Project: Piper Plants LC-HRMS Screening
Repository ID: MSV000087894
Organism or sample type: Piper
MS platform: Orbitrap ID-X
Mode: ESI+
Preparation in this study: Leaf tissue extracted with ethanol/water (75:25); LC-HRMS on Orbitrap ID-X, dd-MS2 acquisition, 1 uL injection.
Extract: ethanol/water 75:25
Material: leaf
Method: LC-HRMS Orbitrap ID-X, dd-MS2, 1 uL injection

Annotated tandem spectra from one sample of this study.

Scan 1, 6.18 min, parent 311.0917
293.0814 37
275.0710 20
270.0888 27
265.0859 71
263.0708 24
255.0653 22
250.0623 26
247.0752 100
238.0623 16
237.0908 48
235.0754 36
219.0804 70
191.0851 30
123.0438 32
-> Composition C18H15O5+; not identified further.
Peak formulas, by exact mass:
270.0888 = C16H14O4+•
265.0859 = C17H13O3+ (loss of CH2O2)
255.0653 = C15H11O4+ (loss of C3H4O)
250.0623 = C16H10O3+•
247.0752 = C17H11O2+ (loss of CH2O2 + H2O)
238.0623 = C15H10O3+•
237.0908 = C16H13O2+ (loss of C2H2O3)
235.0754 = C16H11O2+ (loss of C2H4O3)
219.0804 = C16H11O+ (loss of C2H4O4)
191.0851 = C15H11+
123.0438 = C7H7O2+

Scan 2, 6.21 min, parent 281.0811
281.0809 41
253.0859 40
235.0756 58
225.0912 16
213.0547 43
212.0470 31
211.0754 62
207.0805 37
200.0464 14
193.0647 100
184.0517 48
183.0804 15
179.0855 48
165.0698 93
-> Composition C17H13O4+; not identified further.
Peak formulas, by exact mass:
281.0809 = precursor
253.0859 = C16H13O3+ (loss of CO)
235.0756 = C16H11O2+ (loss of CH2O2)
225.0912 = C15H13O2+ (loss of C2O2)
213.0547 = C13H9O3+ (loss of C4H4O)
212.0470 = C13H8O3+•
211.0754 = C14H11O2+ (loss of C3H2O2)
207.0805 = C15H11O+ (loss of C2H2O3)
200.0464 = C12H8O3+•
193.0647 = C14H9O+ (loss of C3H4O3)
184.0517 = C12H8O2+•
183.0804 = C13H11O+ (loss of C4H2O3)
179.0855 = C14H11+
165.0698 = C13H9+

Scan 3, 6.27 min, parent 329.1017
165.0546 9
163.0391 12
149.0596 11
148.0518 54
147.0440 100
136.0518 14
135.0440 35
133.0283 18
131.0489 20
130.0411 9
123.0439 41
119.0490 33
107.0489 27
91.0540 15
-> Composition C18H17O6+; not identified further.
Peak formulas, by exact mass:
165.0546 = C9H9O3+
163.0391 = C9H7O3+
149.0596 = C9H9O2+
148.0518 = C9H8O2+•
147.0440 = C9H7O2+
136.0518 = C8H8O2+•
135.0440 = C8H7O2+
133.0283 = C8H5O2+
131.0489 = C9H7O+
123.0439 = C7H7O2+
119.0490 = C8H7O+
107.0489 = C7H7O+
91.0540 = C7H7+

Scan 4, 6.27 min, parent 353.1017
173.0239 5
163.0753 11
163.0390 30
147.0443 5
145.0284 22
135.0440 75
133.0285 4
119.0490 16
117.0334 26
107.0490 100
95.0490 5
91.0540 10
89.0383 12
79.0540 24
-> Composition C20H17O6+; not identified further.
Peak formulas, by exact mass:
163.0753 = C10H11O2+
163.0390 = C9H7O3+
147.0443 = C9H7O2+
145.0284 = C9H5O2+
135.0440 = C8H7O2+
133.0285 = C8H5O2+
119.0490 = C8H7O+
117.0334 = C8H5O+
107.0490 = C7H7O+
95.0490 = C6H7O+
91.0540 = C7H7+
89.0383 = C7H5+
79.0540 = C6H7+

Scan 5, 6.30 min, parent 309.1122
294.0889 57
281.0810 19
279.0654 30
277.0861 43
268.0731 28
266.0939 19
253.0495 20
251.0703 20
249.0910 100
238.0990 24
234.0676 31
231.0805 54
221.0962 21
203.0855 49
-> Composition C19H17O4+; not identified further.
Peak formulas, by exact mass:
294.0889 = C18H14O4+•
281.0810 = C17H13O4+ (loss of C2H4)
279.0654 = C17H11O4+ (loss of C2H6)
277.0861 = C18H13O3+ (loss of CH4O)
268.0731 = C16H12O4+•
266.0939 = C17H14O3+•
253.0495 = C15H9O4+ (loss of C4H8)
251.0703 = C16H11O3+ (loss of C3H6O)
249.0910 = C17H13O2+ (loss of C2H4O2)
238.0990 = C16H14O2+•
234.0676 = C16H10O2+•
231.0805 = C17H11O+ (loss of C2H6O3)
221.0962 = C16H13O+ (loss of C3H4O3)
203.0855 = C16H11+

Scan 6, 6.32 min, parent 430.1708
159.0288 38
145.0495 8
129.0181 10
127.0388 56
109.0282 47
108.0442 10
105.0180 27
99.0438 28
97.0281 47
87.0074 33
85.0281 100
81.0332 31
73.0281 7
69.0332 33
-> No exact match. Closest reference: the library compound, Cc1cc(OC2OC(COC(=O)CC(=O)O)C(O)C(O)C2O)c(C(C)C)cc1O ([M+NH4]+ 432.1864), shifted by -2.0157 (-H2). So [M+NH4]+ of C19H24O10.
Peak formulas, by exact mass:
159.0288 = C6H7O5+
145.0495 = C6H9O4+
129.0181 = C5H5O4+
127.0388 = C6H7O3+
109.0282 = C6H5O2+
108.0442 = C6H6NO+
105.0180 = C3H5O4+
99.0438 = C5H7O2+
97.0281 = C5H5O2+
87.0074 = C3H3O3+
85.0281 = C4H5O2+
81.0332 = C5H5O+
73.0281 = C3H5O2+
69.0332 = C4H5O+

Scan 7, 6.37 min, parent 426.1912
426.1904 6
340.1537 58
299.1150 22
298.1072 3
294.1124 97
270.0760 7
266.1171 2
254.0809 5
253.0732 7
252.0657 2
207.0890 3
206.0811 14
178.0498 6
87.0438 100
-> Best ion formula, uncertain: C24H28NO6+.
Peak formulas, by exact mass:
426.1904 = precursor
340.1537 = C20H22NO4+ (loss of C4H6O2)
299.1150 = C17H17NO4+•
294.1124 = C18H16NO3+
270.0760 = C15H12NO4+
254.0809 = C15H12NO3+
206.0811 = C11H12NO3+
178.0498 = C9H8NO3+
87.0438 = C4H7O2+

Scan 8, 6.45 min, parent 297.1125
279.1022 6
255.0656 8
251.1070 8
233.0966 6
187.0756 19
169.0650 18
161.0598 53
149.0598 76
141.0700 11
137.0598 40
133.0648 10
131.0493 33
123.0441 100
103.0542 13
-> Composition C18H17O4+; not identified further.
Peak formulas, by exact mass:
255.0656 = C15H11O4+ (loss of C3H6)
251.1070 = C17H15O2+ (loss of CH2O2)
187.0756 = C12H11O2+
169.0650 = C12H9O+
161.0598 = C10H9O2+
149.0598 = C9H9O2+
141.0700 = C11H9+
137.0598 = C8H9O2+
133.0648 = C9H9O+
131.0493 = C9H7O+
123.0441 = C7H7O2+
103.0542 = C8H7+

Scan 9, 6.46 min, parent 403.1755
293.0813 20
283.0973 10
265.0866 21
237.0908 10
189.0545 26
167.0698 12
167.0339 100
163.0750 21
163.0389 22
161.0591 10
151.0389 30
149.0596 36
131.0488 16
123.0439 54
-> Ion C22H27O7+, likely [M+H]+ of C22H26O7; structure open.
Peak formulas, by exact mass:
237.0908 = C16H13O2+
189.0545 = C11H9O3+
167.0698 = C9H11O3+
167.0339 = C8H7O4+
163.0750 = C10H11O2+
163.0389 = C9H7O3+
161.0591 = C10H9O2+
151.0389 = C8H7O3+
149.0596 = C9H9O2+
131.0488 = C9H7O+
123.0439 = C7H7O2+

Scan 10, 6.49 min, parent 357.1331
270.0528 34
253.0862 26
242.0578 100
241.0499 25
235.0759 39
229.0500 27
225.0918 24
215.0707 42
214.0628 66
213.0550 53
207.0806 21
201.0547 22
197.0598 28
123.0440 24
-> Composition C20H21O6+; not identified further.
Peak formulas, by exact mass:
253.0862 = C16H13O3+
242.0578 = C14H10O4+•
241.0499 = C14H9O4+
229.0500 = C13H9O4+
215.0707 = C13H11O3+
214.0628 = C13H10O3+•
213.0550 = C13H9O3+
207.0806 = C15H11O+
201.0547 = C12H9O3+
197.0598 = C13H9O2+
123.0440 = C7H7O2+

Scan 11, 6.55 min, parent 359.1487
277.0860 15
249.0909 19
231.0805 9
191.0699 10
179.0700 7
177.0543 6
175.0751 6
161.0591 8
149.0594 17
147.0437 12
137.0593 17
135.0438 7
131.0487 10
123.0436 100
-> Composition C20H23O6+; not identified further.
Peak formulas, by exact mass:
277.0860 = C18H13O3+ (loss of C2H10O3)
249.0909 = C17H13O2+
231.0805 = C17H11O+
191.0699 = C11H11O3+
179.0700 = C10H11O3+
177.0543 = C10H9O3+
175.0751 = C11H11O2+
161.0591 = C10H9O2+
149.0594 = C9H9O2+
147.0437 = C9H7O2+
137.0593 = C8H9O2+
135.0438 = C8H7O2+
131.0487 = C9H7O+
123.0436 = C7H7O2+

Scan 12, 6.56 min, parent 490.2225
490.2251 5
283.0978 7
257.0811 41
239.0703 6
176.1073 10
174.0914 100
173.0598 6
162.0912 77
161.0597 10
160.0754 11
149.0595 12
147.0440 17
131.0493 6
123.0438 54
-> Level 4: C29H31NO6 | [M+H]+.
Peak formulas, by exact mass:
490.2251 = precursor
257.0811 = C15H13O4+
239.0703 = C15H11O3+
176.1073 = C11H14NO+
174.0914 = C11H12NO+
173.0598 = C11H9O2+
162.0912 = C10H12NO+
161.0597 = C10H9O2+
160.0754 = C10H10NO+
149.0595 = C9H9O2+
147.0440 = C9H7O2+
131.0493 = C9H7O+
123.0438 = C7H7O2+

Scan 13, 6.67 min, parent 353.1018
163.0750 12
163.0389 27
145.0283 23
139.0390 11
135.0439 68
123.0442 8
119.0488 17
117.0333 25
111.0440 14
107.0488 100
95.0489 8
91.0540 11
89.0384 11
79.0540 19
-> Composition C20H17O6+; not identified further.
Peak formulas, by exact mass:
163.0750 = C10H11O2+
163.0389 = C9H7O3+
145.0283 = C9H5O2+
139.0390 = C7H7O3+
135.0439 = C8H7O2+
123.0442 = C7H7O2+
119.0488 = C8H7O+
117.0333 = C8H5O+
111.0440 = C6H7O2+
107.0488 = C7H7O+
95.0489 = C6H7O+
91.0540 = C7H7+
89.0384 = C7H5+
79.0540 = C6H7+

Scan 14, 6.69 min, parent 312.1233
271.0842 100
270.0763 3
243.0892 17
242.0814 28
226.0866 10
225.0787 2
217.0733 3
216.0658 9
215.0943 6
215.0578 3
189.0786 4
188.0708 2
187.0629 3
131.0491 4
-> Composition C18H18NO4+; not identified further.
Peak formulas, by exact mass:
271.0842 = C15H13NO4+•
243.0892 = C14H13NO3+•
242.0814 = C14H12NO3+ (loss of C4H6O)
226.0866 = C14H12NO2+ (loss of C4H6O2)
216.0658 = C12H10NO3+ (loss of C6H8O)
131.0491 = C9H7O+

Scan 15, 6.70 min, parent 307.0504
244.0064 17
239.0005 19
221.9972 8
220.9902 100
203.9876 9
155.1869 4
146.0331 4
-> Unassigned.

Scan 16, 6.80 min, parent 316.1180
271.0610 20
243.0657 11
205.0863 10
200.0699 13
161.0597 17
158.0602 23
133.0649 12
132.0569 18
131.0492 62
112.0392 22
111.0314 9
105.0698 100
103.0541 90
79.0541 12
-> Ion C17H18NO5+, likely [M+H]+ of C17H17NO5; structure open.
Peak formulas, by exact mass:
243.0657 = C14H11O4+ (loss of C3H7NO)
205.0863 = C12H13O3+
200.0699 = C12H10NO2+
161.0597 = C10H9O2+
158.0602 = C10H8NO+
133.0649 = C9H9O+
132.0569 = C9H8O+•
131.0492 = C9H7O+
112.0392 = C5H6NO2+
105.0698 = C8H9+
103.0541 = C8H7+
79.0541 = C6H7+

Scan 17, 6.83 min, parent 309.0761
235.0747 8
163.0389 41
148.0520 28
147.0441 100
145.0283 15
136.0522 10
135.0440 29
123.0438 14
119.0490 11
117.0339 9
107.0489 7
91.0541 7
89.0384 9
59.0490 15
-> Composition C18H13O5+; not identified further.
Peak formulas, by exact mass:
235.0747 = C16H11O2+ (loss of C2H2O3)
163.0389 = C9H7O3+
148.0520 = C9H8O2+•
147.0441 = C9H7O2+
145.0283 = C9H5O2+
135.0440 = C8H7O2+
123.0438 = C7H7O2+
119.0490 = C8H7O+
117.0339 = C8H5O+
107.0489 = C7H7O+
91.0541 = C7H7+
89.0384 = C7H5+

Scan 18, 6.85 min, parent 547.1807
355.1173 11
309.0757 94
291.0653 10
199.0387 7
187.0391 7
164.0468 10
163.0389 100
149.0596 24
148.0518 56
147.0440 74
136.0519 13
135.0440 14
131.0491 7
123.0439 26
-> Composition C27H31O12+; not identified further.
Peak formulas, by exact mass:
355.1173 = C20H19O6+
309.0757 = C18H13O5+
291.0653 = C18H11O4+
199.0387 = C12H7O3+
187.0391 = C11H7O3+
164.0468 = C9H8O3+•
163.0389 = C9H7O3+
149.0596 = C9H9O2+
148.0518 = C9H8O2+•
147.0440 = C9H7O2+
136.0519 = C8H8O2+•
135.0440 = C8H7O2+
131.0491 = C9H7O+
123.0439 = C7H7O2+

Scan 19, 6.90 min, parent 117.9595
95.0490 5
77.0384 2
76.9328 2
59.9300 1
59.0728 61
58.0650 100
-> No annotation.

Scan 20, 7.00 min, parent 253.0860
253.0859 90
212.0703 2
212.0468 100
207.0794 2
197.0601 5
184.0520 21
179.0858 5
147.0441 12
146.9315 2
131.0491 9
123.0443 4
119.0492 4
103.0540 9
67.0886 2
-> Composition C16H13O3+; not identified further.
Peak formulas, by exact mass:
253.0859 = precursor
212.0468 = C13H8O3+•
197.0601 = C13H9O2+ (loss of C3H4O)
184.0520 = C12H8O2+•
179.0858 = C14H11+ (loss of C2H2O3)
147.0441 = C9H7O2+
131.0491 = C9H7O+
123.0443 = C7H7O2+
103.0540 = C8H7+

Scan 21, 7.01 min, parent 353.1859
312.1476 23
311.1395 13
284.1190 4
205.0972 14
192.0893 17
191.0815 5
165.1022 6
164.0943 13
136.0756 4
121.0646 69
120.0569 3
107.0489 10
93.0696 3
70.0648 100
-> Ion C21H25N2O3+, likely [M+H]+ of C21H24N2O3; structure open.
Peak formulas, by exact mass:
205.0972 = C11H13N2O2+
192.0893 = C10H12N2O2+•
191.0815 = C10H11N2O2+
165.1022 = C9H13N2O+
164.0943 = C9H12N2O+•
121.0646 = C8H9O+
107.0489 = C7H7O+
70.0648 = C4H8N+

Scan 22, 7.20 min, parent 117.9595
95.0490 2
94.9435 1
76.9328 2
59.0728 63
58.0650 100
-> No annotation.

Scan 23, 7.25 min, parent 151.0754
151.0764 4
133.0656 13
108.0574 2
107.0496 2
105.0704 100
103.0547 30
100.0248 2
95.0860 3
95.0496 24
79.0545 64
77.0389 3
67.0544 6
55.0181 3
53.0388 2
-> Composition C9H11O2+; not identified further. Possibly formed in the source.
Peak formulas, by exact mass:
151.0764 = precursor
105.0704 = C8H9+ (loss of CH2O2)
103.0547 = C8H7+ (loss of CH4O2)
95.0496 = C6H7O+ (loss of C3H4O)
79.0545 = C6H7+ (loss of C3H4O2)
67.0544 = C5H7+ (loss of C4H4O2)

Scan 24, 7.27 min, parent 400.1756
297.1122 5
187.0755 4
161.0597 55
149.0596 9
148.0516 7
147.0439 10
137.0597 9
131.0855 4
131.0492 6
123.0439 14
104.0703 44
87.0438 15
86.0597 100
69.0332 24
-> Best ion formula, uncertain: C22H26NO6+.
Peak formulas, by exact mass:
297.1122 = C18H17O4+
187.0755 = C12H11O2+
161.0597 = C10H9O2+
149.0596 = C9H9O2+
147.0439 = C9H7O2+
137.0597 = C8H9O2+
131.0855 = C10H11+
131.0492 = C9H7O+
123.0439 = C7H7O2+
104.0703 = C4H10NO2+
87.0438 = C4H7O2+
86.0597 = C4H8NO+
69.0332 = C4H5O+

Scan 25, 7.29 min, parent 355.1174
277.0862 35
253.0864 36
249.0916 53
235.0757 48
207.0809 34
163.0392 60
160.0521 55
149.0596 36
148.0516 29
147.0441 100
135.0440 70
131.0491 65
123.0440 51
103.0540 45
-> Composition C20H19O6+; not identified further.
Peak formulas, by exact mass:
277.0862 = C18H13O3+ (loss of C2H6O3)
235.0757 = C16H11O2+
207.0809 = C15H11O+
163.0392 = C9H7O3+
160.0521 = C10H8O2+•
149.0596 = C9H9O2+
148.0516 = C9H8O2+•
147.0441 = C9H7O2+
135.0440 = C8H7O2+
131.0491 = C9H7O+
123.0440 = C7H7O2+
103.0540 = C8H7+

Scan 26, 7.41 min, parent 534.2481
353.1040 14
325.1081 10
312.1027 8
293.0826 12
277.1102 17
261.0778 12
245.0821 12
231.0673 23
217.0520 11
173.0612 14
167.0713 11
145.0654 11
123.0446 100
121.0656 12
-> Not annotated.

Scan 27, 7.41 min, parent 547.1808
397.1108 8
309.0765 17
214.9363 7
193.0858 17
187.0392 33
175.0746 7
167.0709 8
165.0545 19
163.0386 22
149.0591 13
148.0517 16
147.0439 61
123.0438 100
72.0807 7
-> Composition C27H31O12+; not identified further.
Peak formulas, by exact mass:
193.0858 = C11H13O3+
187.0392 = C11H7O3+
175.0746 = C11H11O2+
167.0709 = C9H11O3+
165.0545 = C9H9O3+
163.0386 = C9H7O3+
149.0591 = C9H9O2+
148.0517 = C9H8O2+•
147.0439 = C9H7O2+
123.0438 = C7H7O2+

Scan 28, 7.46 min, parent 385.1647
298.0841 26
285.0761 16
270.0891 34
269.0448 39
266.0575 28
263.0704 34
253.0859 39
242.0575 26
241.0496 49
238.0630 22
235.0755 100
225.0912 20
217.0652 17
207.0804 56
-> Ion C22H25O6+, likely [M+H]+ of C22H24O6; structure open.
Peak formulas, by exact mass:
285.0761 = C16H13O5+
270.0891 = C16H14O4+•
269.0448 = C15H9O5+
266.0575 = C16H10O4+•
253.0859 = C16H13O3+
242.0575 = C14H10O4+•
241.0496 = C14H9O4+
235.0755 = C16H11O2+
225.0912 = C15H13O2+
207.0804 = C15H11O+

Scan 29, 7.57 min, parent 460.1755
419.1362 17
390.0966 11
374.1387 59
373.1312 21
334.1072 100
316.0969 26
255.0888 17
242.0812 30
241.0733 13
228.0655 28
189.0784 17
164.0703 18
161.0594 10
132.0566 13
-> Composition C27H26NO6+; not identified further.
Peak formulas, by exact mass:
419.1362 = C24H21NO6+•
390.0966 = C22H16NO6+ (loss of C5H10)
374.1387 = C23H20NO4+ (loss of C4H6O2)
373.1312 = C23H19NO4+•
334.1072 = C20H16NO4+
316.0969 = C20H14NO3+
255.0888 = C15H13NO3+•
242.0812 = C14H12NO3+
241.0733 = C14H11NO3+•
228.0655 = C13H10NO3+
189.0784 = C11H11NO2+•
164.0703 = C9H10NO2+
161.0594 = C10H9O2+
132.0566 = C9H8O+•

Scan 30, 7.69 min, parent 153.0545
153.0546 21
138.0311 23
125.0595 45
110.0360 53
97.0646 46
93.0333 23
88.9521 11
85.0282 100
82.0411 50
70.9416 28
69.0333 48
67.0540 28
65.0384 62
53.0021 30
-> Composition C8H9O3+; not identified further.
Peak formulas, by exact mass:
153.0546 = precursor
138.0311 = C7H6O3+•
125.0595 = C7H9O2+ (loss of CO)
110.0360 = C6H6O2+•
97.0646 = C6H9O+ (loss of C2O2)
93.0333 = C6H5O+ (loss of C2H4O2)
85.0282 = C4H5O2+ (loss of C4H4O)
69.0333 = C4H5O+ (loss of C4H4O2)
67.0540 = C5H7+ (loss of C3H2O3)
65.0384 = C5H5+ (loss of C3H4O3)
53.0021 = C3HO+

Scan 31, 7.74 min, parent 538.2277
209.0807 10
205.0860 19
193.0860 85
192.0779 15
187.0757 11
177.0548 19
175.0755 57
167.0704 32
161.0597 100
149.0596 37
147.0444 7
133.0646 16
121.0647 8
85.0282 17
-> Ion C26H36NO11+, likely [M+NH4]+ of C26H32O11; structure open.
Peak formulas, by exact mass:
209.0807 = C11H13O4+
205.0860 = C12H13O3+
193.0860 = C11H13O3+
192.0779 = C11H12O3+•
187.0757 = C12H11O2+
177.0548 = C10H9O3+
175.0755 = C11H11O2+
167.0704 = C9H11O3+
161.0597 = C10H9O2+
149.0596 = C9H9O2+
147.0444 = C9H7O2+
133.0646 = C9H9O+
121.0647 = C8H9O+
85.0282 = C4H5O2+

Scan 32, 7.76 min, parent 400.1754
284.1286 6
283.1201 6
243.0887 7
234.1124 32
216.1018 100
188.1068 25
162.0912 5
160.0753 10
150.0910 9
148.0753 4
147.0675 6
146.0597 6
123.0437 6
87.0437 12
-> Composition C22H26NO6+; not identified further.
Peak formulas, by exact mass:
234.1124 = C13H16NO3+
216.1018 = C13H14NO2+
188.1068 = C12H14NO+
162.0912 = C10H12NO+
160.0753 = C10H10NO+
150.0910 = C9H12NO+
148.0753 = C9H10NO+
146.0597 = C9H8NO+
123.0437 = C7H7O2+
87.0437 = C4H7O2+

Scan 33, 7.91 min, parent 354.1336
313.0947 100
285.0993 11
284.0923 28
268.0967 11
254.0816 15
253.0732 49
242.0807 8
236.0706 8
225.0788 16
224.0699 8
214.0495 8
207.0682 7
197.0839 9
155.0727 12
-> Composition C20H20NO5+; not identified further.
Peak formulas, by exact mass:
313.0947 = C17H15NO5+•
285.0993 = C16H15NO4+•
268.0967 = C16H14NO3+ (loss of C4H6O2)
254.0816 = C15H12NO3+
253.0732 = C15H11NO3+•
242.0807 = C14H12NO3+
236.0706 = C15H10NO2+
225.0788 = C14H11NO2+•
224.0699 = C14H10NO2+
214.0495 = C12H8NO3+
155.0727 = C11H9N+•
